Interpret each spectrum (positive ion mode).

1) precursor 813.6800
{184.073, 100.0} C5H15NO4P+
{753.684, 57.3}
{795.750, 22.2}
{754.680, 18.1}
{752.690, 5.2}
Interpretation: [M+H]+ of SM 42:2;O2, C47H93N2O6P (rule-based lipid annotation). Retention time: 23.7 min.

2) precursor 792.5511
{651.535, 100.0} C43H71O4+ (C2H8NO4P lost)
{184.073, 19.0} C5H15NO4P+
{341.305, 10.6} C21H41O3+
{95.085, 10.2} C7H11+
{91.054, 8.4} C7H7+
{131.086, 7.9} C10H11+
{109.101, 7.8} C8H13+
{119.086, 7.6} C9H11+
{93.070, 6.2} C7H9+
{105.070, 6.1} C8H9+
{354.280, 6.0} C24H36NO+
{117.070, 5.9} C9H9+
{97.101, 5.3} C7H13+
{145.101, 5.2} C11H13+
{133.101, 4.9} C10H13+
{385.275, 4.6} C25H37O3+
{733.514, 4.4} C43H74O7P+ (C2H5NO lost)
{107.085, 4.3} C8H11+
{267.268, 4.3} C18H35O+
{123.117, 4.2} C9H15+
Interpretation: Composition C45H79NO8P+; not identified further. Confidence 1.00. Retention time: 20.8 min.

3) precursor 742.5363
{601.519, 100.0} C39H69O4+ (C2H8NO4P lost)
{184.074, 73.8} C5H15NO4P+
{95.085, 12.4} C7H11+
{265.253, 10.4} C18H33O+
{263.237, 8.9} C18H31O+
{109.101, 8.5} C8H13+
{135.117, 7.0} C10H15+
{121.101, 6.6} C9H13+
{306.280, 5.9} C20H36NO+
{123.117, 5.5} C9H15+
{97.101, 4.5} C7H13+
{339.289, 4.5} C21H39O3+
Interpretation: Composition C41H77NO8P+; not identified further. Class: Glycerophospholipids. Confidence 1.00. Retention time: 19.7 min.

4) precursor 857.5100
{283.019, 100.0} C6H13NaO9P+
{575.504, 26.0} C37H67O4+
{857.516, 10.2} C43H79NaO13P+ precursor
{597.485, 8.4}
Interpretation: Likely formula C43H79O13P ([M+Na]+, ion C43H79NaO13P+). Confidence 0.98. Retention time: 15.3 min.

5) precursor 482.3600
{104.107, 100.0} C5H14NO+
{482.360, 65.0} C24H53NO6P+ precursor
{184.074, 23.6} C5H15NO4P+
{125.000, 4.7} C2H6O4P+
Interpretation: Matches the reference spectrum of LPC O-16:0: C24H52NO6P, ion [M+H]+. Could also be PC O-16:0. Retention time: 8.2 min.

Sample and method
Instrument: LTQ Velos ETD
Preparation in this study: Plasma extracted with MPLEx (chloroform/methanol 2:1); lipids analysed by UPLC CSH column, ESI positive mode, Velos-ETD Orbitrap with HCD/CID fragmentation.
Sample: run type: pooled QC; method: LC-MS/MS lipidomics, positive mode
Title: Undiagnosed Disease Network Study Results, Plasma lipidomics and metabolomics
